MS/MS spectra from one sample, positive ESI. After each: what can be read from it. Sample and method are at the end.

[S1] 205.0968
118.0645: 9 = C8H8N+ loss of C3H5NO2, 132.0810: 4 = C9H10N+ loss of C2H3NO2, 144.0809: 8 = C10H10N+ loss of CH3NO2, 146.0597: 33 = C9H8NO+ loss of C2H5NO, 147.0633: 4, 159.0918: 6 = C10H11N2+ loss of CH2O2, 188.0702: 100 = C11H10NO2+ loss of NH3, 189.0732: 9, 205.0969: 13 = C11H13N2O2+ precursor
Assignment: [M+H]+, C11H12N2O2, c12ccccc1c(CC(N)C(=O)O)c[nH]2, Tryptophan [level 2] Ambiguous: O=C(O)CNCc1c[nH]c2ccccc12 fits too. (Organoheterocyclic compounds > Indoles and derivatives). Eluted at 73 s.

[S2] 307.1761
85.0273: 5, 114.1014: 5 = C5H12N3+, 117.0325: 5 = C8H5O+, 127.0385: 3, 131.1266: 3, 145.0269: 35, 149.0588: 5 = C9H9O2+, 163.0563: 4, 177.0543: 100 = C10H9O3+, 178.0596: 8, 229.0872: 6, 243.1747: 4, 248.1259: 8, 307.1763: 92 = C15H23N4O3+ precursor
Assignment: Formula C15H22N4O3, ion [M+H]+. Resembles Feruloyl agmatine (COc1cc(C=CC(=O)NCCCCN=C(N)N)ccc1O) but not peak for peak; possibly an isomer. Class: Cinnamic acids and derivatives. Eluted at 75 s.

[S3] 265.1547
89.1072: 6 = C4H13N2+ (*NCCCCN), 117.0323: 5 = C8H5O+, 145.0280: 24 = C9H5O2+, 149.0594: 5 = C9H9O2+ (*C=Cc1ccc(O)c(OC)c1), 177.0544: 100 = C10H9O3+ feruloyl acylium, 178.0579: 12, 248.1285: 9 = C14H18NO3+ loss of NH3, 265.1553: 51 = C14H21N2O3+ precursor
Assignment: [M+H]+, C14H20N2O3, C(CN)CCNC(=O)C=Cc1ccc(O)c(OC)c1, Feruloylputrescine [level 2]. Belongs to Phenylpropanoids and polyketides > Cinnamic acids and derivatives. Eluted at 76 s.

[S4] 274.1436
83.0480: 3 = C5H7O+, 115.0537: 4 = C9H7+, 144.0802: 19 = C10H10N+, 144.1024: 12, 145.0839: 4, 172.0747: 20 = C11H10NO+, 190.0872: 3, 202.0864: 60 = C12H12NO2+ loss of C4H8O, 203.0914: 5, 213.0894: 4 = C14H13O2+ loss of C2H7NO, 216.1046: 4, 224.1039: 3, 226.0852: 21 = C14H12NO2+ loss of C2H8O, 240.1010: 4 = C15H14NO2+ loss of CH6O, 241.1104: 4, 256.1335: 40 = C16H18NO2+ loss of H2O, 257.1313: 4, 274.1430: 100 = C16H20NO3+ precursor
Assignment: Ion C16H20NO3+, likely [M+H]+ of C16H19NO3; structure open. Class: Quinolines and derivatives. Confidence 0.90. Eluted at 79 s.
Chance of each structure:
COc1c(CC2OC2(C)C)c(=O)n(C)c2ccccc12 as [M+H]+, p=0.14
Edulinine, COc1c(CC(O)C(C)(C)O)c(=O)n(C)c2ccccc12 as [M+H-H2O]+, p=0.11
Orijanone, COc1c(CC(=O)C(C)C)c(=O)n(C)c2ccccc12 as [M+H]+, p=0.11
COc1c2c(nc3c(C)cccc13)OC(C(C)(C)O)C2 as [M+H]+ (in silico), p=0.06
none of these, p=0.58

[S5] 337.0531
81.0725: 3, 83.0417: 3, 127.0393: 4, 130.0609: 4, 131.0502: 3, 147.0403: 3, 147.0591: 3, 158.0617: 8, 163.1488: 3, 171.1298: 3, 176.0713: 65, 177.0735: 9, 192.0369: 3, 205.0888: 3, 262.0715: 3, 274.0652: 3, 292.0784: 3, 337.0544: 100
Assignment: Unknown. Eluted at 80 s.

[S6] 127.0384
81.0324: 50 = C5H5O+ loss of CH2O2, 84.9598: 19, 99.0419: 24, 109.0272: 20 = C6H5O2+ loss of H2O, 117.9755: 6, 127.0379: 100 = C6H7O3+ precursor
Assignment: Composition C6H7O3+; not identified further. Confidence 1.00. Eluted at 80 s.

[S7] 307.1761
114.1018: 8 = C5H12N3+, 117.0333: 7 = C8H5O+, 131.1285: 7 = C5H15N4+, 145.0272: 32 = C9H5O2+, 146.0324: 4, 149.0587: 5 = C9H9O2+, 177.0542: 100 = C10H9O3+, 178.0602: 7, 248.1283: 5 = C14H18NO3+ loss of CH5N3, 307.1765: 97 = C15H23N4O3+ precursor
Assignment: Level 3: C15H22N4O3 | [M+H]+ | Feruloyl agmatine or isomer | COc1cc(C=CC(=O)NCCCCN=C(N)N)ccc1O. Compound class: Phenylpropanoids and polyketides > Cinnamic acids and derivatives. Eluted at 84 s.

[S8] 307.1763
114.1004: 9, 117.0328: 6 = C8H5O+, 127.0381: 3, 131.1293: 5 = C5H15N4+, 145.0273: 29 = C9H5O2+, 149.0589: 3 = C9H9O2+, 177.0540: 100 = C10H9O3+, 178.0576: 13, 248.1289: 4, 290.1524: 4, 307.1765: 95 = C15H23N4O3+ precursor
Assignment: C15H22N4O3, [M+H]+: Feruloyl agmatine or an isomer (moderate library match). COc1cc(C=CC(=O)NCCCCN=C(N)N)ccc1O. Belongs to Phenylpropanoids and polyketides > Cinnamic acids and derivatives. Eluted at 86 s.

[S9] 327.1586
155.0851: 4 = C12H11+, 183.0807: 5 = C13H11O+, 185.0582: 3 = C12H9O2+, 203.0325: 3 = C11H7O4+, 211.0763: 6, 213.0532: 5 = C13H9O3+, 217.0500: 5 = C12H9O4+, 225.0907: 4 = C15H13O2+, 227.0702: 4 = C14H11O3+, 239.0709: 25 = C15H11O3+ loss of C5H12O, 241.0501: 10 = C14H9O4+ loss of C6H14, 255.0645: 6 = C15H11O4+ loss of C5H12, 259.0952: 8 = C15H15O4+ loss of C5H8, 271.0968: 24 = C16H15O4+ loss of C4H8, 285.1124: 22 = C17H17O4+ loss of C3H6, 297.1105: 17 = C18H17O4+ loss of C2H6, 298.1139: 4, 327.1584: 100 = C20H23O4+ precursor
Assignment: Ion C20H23O4+, likely [M+H]+ of C20H22O4; structure open. Confidence 0.97. Eluted at 87 s.
Chance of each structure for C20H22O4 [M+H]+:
Dentatin, C=CC(C)(C)c1c2c(c(OC)c3ccc(=O)oc13)C=CC(C)(C)O2, p=0.29
C=CC(C)(C)c1c(OC)c2c(c3ccc(=O)oc13)OC(C)(C)C=C2, p=0.17
none of these, p=0.54

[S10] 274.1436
115.0532: 2, 130.0656: 2, 144.0804: 13 = C10H10N+, 146.1004: 5, 172.0751: 25 = C11H10NO+, 174.0916: 6 = C11H12NO+, 177.0535: 2, 200.0717: 4, 202.0858: 63 = C12H12NO2+ loss of C4H8O, 203.0872: 14, 216.1026: 2, 224.1072: 3 = C15H14NO+ loss of CH6O2, 226.0846: 22 = C14H12NO2+ loss of C2H8O, 227.0850: 5, 245.0790: 2, 256.1316: 39 = C16H18NO2+ loss of H2O, 257.1345: 7, 274.1434: 100 = C16H20NO3+ precursor
Assignment: Ion C16H20NO3+, likely [M+H]+ of C16H19NO3; structure open. Class: Quinolines and derivatives. Confidence 0.90. Eluted at 88 s.
Chance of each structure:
COc1c(CC2OC2(C)C)c(=O)n(C)c2ccccc12 as [M+H]+, p=0.14
Edulinine, COc1c(CC(O)C(C)(C)O)c(=O)n(C)c2ccccc12 as [M+H-H2O]+, p=0.11
Orijanone, COc1c(CC(=O)C(C)C)c(=O)n(C)c2ccccc12 as [M+H]+, p=0.11
COc1c2c(nc3c(C)cccc13)OC(C(C)(C)O)C2 as [M+H]+ (in silico), p=0.06
none of these, p=0.58

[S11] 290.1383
144.0815: 6, 172.0752: 19 = C11H10NO+, 188.0649: 3, 198.0885: 3, 200.0712: 19, 202.0862: 39 = C12H12NO2+ loss of C4H8O2, 203.0895: 8, 216.1041: 6, 229.0842: 6 = C14H13O3+ loss of C2H7NO, 230.1164: 55 = C14H16NO2+ loss of C2H4O2, 231.1232: 7 = C14H17NO2+•, 232.0961: 4 = C13H14NO3+ loss of C3H6O, 244.1335: 6 = C15H18NO2+ loss of CH2O2, 251.0650: 6, 260.1291: 7, 272.1285: 16 = C16H18NO3+ loss of H2O, 273.1281: 3, 290.1393: 100 = C16H20NO4+ precursor
Assignment: Ion C16H20NO4+, likely [M+H]+ of C16H19NO4; structure open. Class: Quinolines and derivatives. Confidence 0.97. Eluted at 90 s.

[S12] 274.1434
144.0790: 22, 160.0774: 3, 172.0747: 24 = C11H10NO+, 173.0791: 5, 174.0923: 2, 187.0604: 4, 202.0859: 74 = C12H12NO2+ loss of C4H8O, 203.0886: 7, 212.0671: 2, 224.1082: 7, 226.0852: 22 = C14H12NO2+ loss of C2H8O, 256.1324: 37 = C16H18NO2+ loss of H2O, 257.1368: 7, 274.1443: 100 = C16H20NO3+ precursor
Assignment: Ion C16H20NO3+, likely [M+H]+ of C16H19NO3; structure open. Class: Quinolines and derivatives. Confidence 0.92. Eluted at 93 s.
Chance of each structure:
COc1c(CC2OC2(C)C)c(=O)n(C)c2ccccc12 as [M+H]+, p=0.14
Edulinine, COc1c(CC(O)C(C)(C)O)c(=O)n(C)c2ccccc12 as [M+H-H2O]+, p=0.11
Orijanone, COc1c(CC(=O)C(C)C)c(=O)n(C)c2ccccc12 as [M+H]+, p=0.11
COc1c2c(nc3c(C)cccc13)OC(C(C)(C)O)C2 as [M+H]+ (in silico), p=0.06
none of these, p=0.58

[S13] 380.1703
85.0270: 1, 127.0381: 1, 145.0478: 1, 159.0679: 1, 173.0827: 1, 174.0907: 8 = C11H12NO+, 175.0946: 1, 177.0535: 2 = C10H9O3+, 200.1067: 4 = C13H14NO+, 216.1046: 1, 218.1169: 21 = C13H16NO2+, 219.1191: 3, 220.0948: 1 = C12H14NO3+, 228.1029: 1, 313.1448: 4, 336.1428: 3 = C17H22NO6+ loss of C2H4O, 360.2368: 1, 380.1703: 100 = C19H26NO7+ precursor
Assignment: Ion C19H26NO7+, likely [M+H]+ of C19H25NO7; structure open. Confidence 0.95. Eluted at 95 s.

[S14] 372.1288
81.0314: 4, 85.0275: 5 = C4H5O2+, 106.0282: 51 = C6H4NO+, 109.0278: 12 = C6H5O2+, 119.0503: 5, 124.0393: 77 = C6H6NO2+, 127.0375: 16, 145.0264: 6, 147.0439: 11 = C9H7O2+, 166.0487: 5 = C8H8NO3+, 177.0542: 24 = C10H9O3+, 208.0663: 6, 250.0721: 70, 251.0717: 13, 268.0816: 100 = C12H14NO6+, 269.0847: 11, 286.0901: 9 = C12H16NO7+ loss of C4H6O2, 372.1244: 35 = C16H22NO9+ precursor
Assignment: Ion C16H22NO9+, likely [M+H]+ of C16H21NO9; structure open. Confidence 0.97. Eluted at 96 s.
Chance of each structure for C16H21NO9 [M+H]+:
CC(C)(OC1OC(COC(=O)c2cccnc2)C(O)C(O)C1O)C(=O)O (in silico), p=0.13
none of these, p=0.87

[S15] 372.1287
85.0284: 12 = C4H5O2+, 106.0267: 39, 109.0290: 11 = C6H5O2+, 124.0386: 82 = C6H6NO2+, 127.0349: 11, 145.0289: 17, 147.0430: 24 = C9H7O2+, 175.0373: 10 = C10H7O3+, 177.0552: 21, 232.0595: 11, 250.0694: 59 = C12H12NO5+, 259.0981: 9, 268.0808: 100 = C12H14NO6+, 269.0861: 10, 286.0916: 11 = C12H16NO7+ loss of C4H6O2, 327.1565: 13, 370.1584: 9, 372.1277: 33 = C16H22NO9+ precursor
Assignment: Ion C16H22NO9+, likely [M+H]+ of C16H21NO9; structure open. Confidence 0.94. Eluted at 99 s.
Chance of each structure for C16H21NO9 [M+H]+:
CC(C)(OC1OC(COC(=O)c2cccnc2)C(O)C(O)C1O)C(=O)O (in silico), p=0.13
none of these, p=0.87

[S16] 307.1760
114.1020: 5 = C5H12N3+ (*CCCCN=C(N)N), 117.0325: 4 = C8H5O+, 131.1289: 2 = C5H15N4+ (*NCCCCN=C(N)N), 145.0275: 19 = C9H5O2+, 149.0602: 2 = C9H9O2+ (*C=Cc1ccc(O)c(OC)c1), 177.0541: 62 = C10H9O3+ feruloyl acylium, 178.0583: 6, 248.1280: 3 = C14H18NO3+ (*CCCCNC(=O)C=Cc1ccc(O)c(OC)c1), 290.1480: 6 = C15H20N3O3+ loss of NH3, 307.1763: 100 = C15H23N4O3+ precursor
Assignment: C15H22N4O3, seen as [M+H]+. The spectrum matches Feruloyl agmatine, COc1cc(C=CC(=O)NCCCCN=C(N)N)ccc1O (MSI level 2). Class: Phenylpropanoids and polyketides / Cinnamic acids and derivatives. Eluted at 101 s.

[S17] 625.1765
177.0574: 31, 325.0709: 65 = C18H13O6+, 337.0666: 32, 355.0809: 100 = C19H15O7+, 367.0791: 63 = C20H15O7+, 385.0941: 40 = C13H21O13+, 409.0959: 38 = C15H21O13+, 439.0989: 44, 487.1245: 85 = C24H23O11+, 505.1314: 45 = C24H25O12+, 511.1236: 30 = C26H23O11+, 559.1458: 30 = C27H27O13+ loss of CH6O3, 589.1564: 35 = C28H29O14+ loss of 2 H2O, 590.1600: 32, 607.1671: 98 = C28H31O15+ loss of H2O, 608.1725: 47, 622.0303: 75, 625.1757: 92 = C28H33O16+ precursor
Assignment: Level 3: related to the [M+H]+ ion of 5,7-dihydroxy-3-(4-hydroxyphenyl)-6,8-bis[3,4,5-trihydroxy-6-(hydroxymethyl)oxan-2-yl]chromen-4-one, O=c1c(-c2ccc(O)cc2)coc2c(C3OC(CO)C(O)C(O)C3O)c(O)c(C3OC(CO)C(O)C(O)C3O)c(O)c12, with +CH2O (+30.0106 Da). (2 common, 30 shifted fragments) Ion C28H33O16+, neutral C28H32O16. The scaffold is a hypothesis. Eluted at 101 s.

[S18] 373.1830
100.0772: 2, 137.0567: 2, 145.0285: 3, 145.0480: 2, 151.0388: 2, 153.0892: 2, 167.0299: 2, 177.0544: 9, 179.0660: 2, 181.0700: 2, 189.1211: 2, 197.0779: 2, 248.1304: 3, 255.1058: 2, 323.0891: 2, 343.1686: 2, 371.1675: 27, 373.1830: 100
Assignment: No confident match or formula. Eluted at 101 s.

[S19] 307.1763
114.1025: 5 = C5H12N3+ (*CCCCN=C(N)N), 115.0858: 2 = C5H11N2O+, 117.0327: 4 = C8H5O+, 131.1282: 2 = C5H15N4+ (*NCCCCN=C(N)N), 145.0276: 20 = C9H5O2+, 149.0594: 3 = C9H9O2+ (*C=Cc1ccc(O)c(OC)c1), 177.0538: 63 = C10H9O3+ feruloyl acylium, 178.0570: 5, 248.1286: 4 = C14H18NO3+ (*CCCCNC(=O)C=Cc1ccc(O)c(OC)c1), 290.1493: 5 = C15H20N3O3+ loss of NH3, 307.1762: 100 = C15H23N4O3+ precursor
Assignment: Putatively Feruloyl agmatine (C15H22N4O3, [M+H]+): COc1cc(C=CC(=O)NCCCCN=C(N)N)ccc1O. Class: Phenylpropanoids and polyketides > Cinnamic acids and derivatives. Eluted at 102 s.

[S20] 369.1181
81.0339: 17 = C5H5O+, 85.0287: 26 = C4H5O2+, 99.0444: 13 = C5H7O2+, 121.0640: 15 = C8H9O+, 127.0390: 58 = C6H7O3+, 145.0278: 15 = C9H5O2+, 147.0399: 13, 175.0384: 37 = C10H7O3+, 177.0554: 48, 178.0588: 15, 207.0649: 100 = C11H11O4+, 229.0857: 14 = C14H13O3+, 231.0519: 20, 247.0976: 16, 248.1273: 13, 351.1059: 14 = C17H19O8+ loss of H2O, 367.1356: 21, 369.1137: 21 = C17H21O9+ precursor
Assignment: Composition C17H21O9+; not identified further. Confidence 0.99. Eluted at 103 s.

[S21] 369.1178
81.0322: 9, 85.0295: 11, 91.0543: 9 = C7H7+, 97.0271: 19 = C5H5O2+, 121.0636: 18 = C8H9O+, 127.0386: 38 = C6H7O3+, 147.0411: 16, 155.1428: 14, 175.0369: 43, 175.0721: 10, 177.0546: 34 = C10H9O3+, 187.1323: 9, 207.0654: 100 = C11H11O4+, 247.0971: 14 = C14H15O4+, 248.1260: 13, 349.2861: 10, 351.1182: 10, 367.1427: 23
Assignment: Composition C17H21O9+; not identified further. Confidence 0.99. Eluted at 104 s.

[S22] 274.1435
115.0531: 2 = C9H7+, 144.0797: 16 = C10H10N+, 172.0751: 27 = C11H10NO+, 173.0811: 2, 188.0698: 2 = C11H10NO2+ loss of C5H10O, 202.0857: 59 = C12H12NO2+ loss of C4H8O, 203.0889: 6, 209.0828: 2, 216.1005: 2 = C13H14NO2+ loss of C3H6O, 224.1056: 7 = C15H14NO+ loss of CH6O2, 226.0862: 17 = C14H12NO2+ loss of C2H8O, 227.0916: 2, 256.1327: 33 = C16H18NO2+ loss of H2O, 257.1365: 6, 274.1441: 100 = C16H20NO3+ precursor
Assignment: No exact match. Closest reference: Ribalinine, Cn1c2c(c(=O)c3ccccc31)CC(O)C(C)(C)O2 ([M+H]+ 260.1281), shifted by +14.0157 (+CH2). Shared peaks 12, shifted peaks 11. So [M+H]+ of C16H19NO3. The formula is firmer than the structure. Eluted at 107 s.

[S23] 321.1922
117.0330: 5 = C8H5O+, 128.1182: 10 = C6H14N3+, 145.0278: 35 = C9H5O2+, 149.0594: 4 = C9H9O2+, 177.0544: 98 = C10H9O3+, 178.0571: 9, 247.1434: 4 = C14H19N2O2+ loss of C2H6N2O, 248.1282: 7 = C14H18NO3+ loss of C2H7N3, 265.1560: 3, 304.1646: 4 = C16H22N3O3+ loss of NH3, 321.1922: 100 = C16H25N4O3+ precursor
Assignment: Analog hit: Feruloyl agmatine | COc1cc(C=CC(=O)NCCCCN=C(N)N)ccc1O | [M+H]+ | delta +14.0157 | +CH2. 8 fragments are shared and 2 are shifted. Likely C16H24N4O3, observed as [M+H]+. Probably one more CH2 (methylated form or homolog); the site is not known. The link is tentative. Eluted at 110 s.

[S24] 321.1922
117.0328: 6 = C8H5O+, 128.1178: 9 = C6H14N3+, 129.1014: 3 = C6H13N2O+, 145.0279: 30 = C9H5O2+, 149.0591: 5 = C9H9O2+, 177.0542: 100 = C10H9O3+, 178.0576: 9, 247.1443: 4 = C14H19N2O2+ loss of C2H6N2O, 248.1275: 9 = C14H18NO3+ loss of C2H7N3, 304.1673: 5, 321.1927: 83 = C16H25N4O3+ precursor
Assignment: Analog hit: Feruloyl agmatine | COc1cc(C=CC(=O)NCCCCN=C(N)N)ccc1O | [M+H]+ | delta +14.0157 | +CH2. 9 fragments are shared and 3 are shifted. That gives C16H24N4O3 ([M+H]+). Probably one more CH2 (methylated form or homolog); the site is not known. The formula is firmer than the structure. Eluted at 111 s.

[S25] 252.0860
118.0640: 7 = C8H8N+, 120.0803: 53 = C8H10N+, 121.0835: 8, 128.0495: 5 = C9H6N+, 146.0596: 17 = C9H8NO+, 166.0860: 4 = C9H12NO2+ loss of C3H2O3, 188.0701: 17 = C11H10NO2+ loss of CH2O2 + H2O, 189.0715: 3, 206.0805: 100 = C11H12NO3+ loss of CH2O2, 207.0840: 9, 234.0761: 5 = C12H12NO4+ loss of H2O, 252.0843: 7 = C12H14NO5+ precursor
Assignment: Composition C12H14NO5+; not identified further. Class: Carboxylic acids and derivatives. Confidence 1.00. Eluted at 113 s.

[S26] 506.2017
120.0797: 41 = C8H10N+, 150.0910: 15 = C9H12NO+, 175.0374: 28 = C10H7O3+, 175.1462: 24, 177.0546: 73 = C10H9O3+, 188.0733: 17, 206.0809: 98 = C11H12NO3+, 207.0655: 85 = C11H11O4+, 229.0845: 24 = C14H13O3+, 251.0713: 27, 252.0853: 72 = C12H14NO5+, 259.0967: 100 = C15H15O4+, 260.1009: 16, 281.0782: 62 = C17H13O4+, 326.1373: 56 = C19H20NO4+, 488.1904: 36 = C25H30NO9+ loss of H2O, 503.2090: 24, 504.2114: 14
Assignment: Ion formula probably C25H32NO10+. Confidence 0.61. Eluted at 117 s.

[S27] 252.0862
118.0642: 3, 120.0801: 55 = C8H10N+, 121.0833: 5, 128.0480: 3, 146.0591: 14 = C9H8NO+, 166.0863: 4 = C9H12NO2+ loss of C3H2O3, 188.0694: 20 = C11H10NO2+ loss of CH2O2 + H2O, 192.0640: 4, 206.0811: 100 = C11H12NO3+ loss of CH2O2, 207.0841: 14, 234.0759: 4 = C12H12NO4+ loss of H2O, 252.0876: 4 = C12H14NO5+ precursor
Assignment: Composition C12H14NO5+; not identified further. Class: Carboxylic acids and derivatives. Confidence 1.00. Eluted at 117 s.

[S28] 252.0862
118.0655: 3, 120.0804: 54 = C8H10N+, 121.0834: 5, 128.0491: 4 = C9H6N+, 146.0598: 12 = C9H8NO+, 166.0860: 5 = C9H12NO2+ loss of C3H2O3, 188.0711: 16 = C11H10NO2+ loss of CH2O2 + H2O, 189.0752: 3, 206.0811: 100 = C11H12NO3+ loss of CH2O2, 207.0851: 19, 252.0831: 6 = C12H14NO5+ precursor
Assignment: Composition C12H14NO5+; not identified further. Class: Carboxylic acids and derivatives. Confidence 1.00. Eluted at 119 s.

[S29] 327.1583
155.0854: 5 = C12H11+, 183.0791: 5 = C13H11O+, 185.0597: 4 = C12H9O2+, 203.0356: 5, 211.0739: 9 = C14H11O2+, 213.0520: 8, 217.0501: 8 = C12H9O4+, 239.0695: 22 = C15H11O3+ loss of C5H12O, 241.0487: 14 = C14H9O4+ loss of C6H14, 253.0863: 6 = C16H13O3+ loss of C4H10O, 255.0652: 7 = C15H11O4+ loss of C5H12, 259.0945: 5 = C15H15O4+ loss of C5H8, 271.0987: 23, 272.0999: 6, 285.1128: 17 = C17H17O4+ loss of C3H6, 286.1152: 4, 297.1124: 25 = C18H17O4+ loss of C2H6, 327.1589: 100 = C20H23O4+ precursor
Assignment: Ion C20H23O4+, likely [M+H]+ of C20H22O4; structure open. Confidence 0.98. Eluted at 121 s.
Chance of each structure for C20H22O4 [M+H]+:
Dentatin, C=CC(C)(C)c1c2c(c(OC)c3ccc(=O)oc13)C=CC(C)(C)O2, p=0.29
C=CC(C)(C)c1c(OC)c2c(c3ccc(=O)oc13)OC(C)(C)C=C2, p=0.17
none of these, p=0.54

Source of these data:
Species: Citrus sinensis
Acquired on: maXis 4G
Preparation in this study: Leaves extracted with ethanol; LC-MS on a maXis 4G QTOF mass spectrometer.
Sample metadata: method: maXis 4G LC-MS; material: leaf; extract: ethanol
Dataset: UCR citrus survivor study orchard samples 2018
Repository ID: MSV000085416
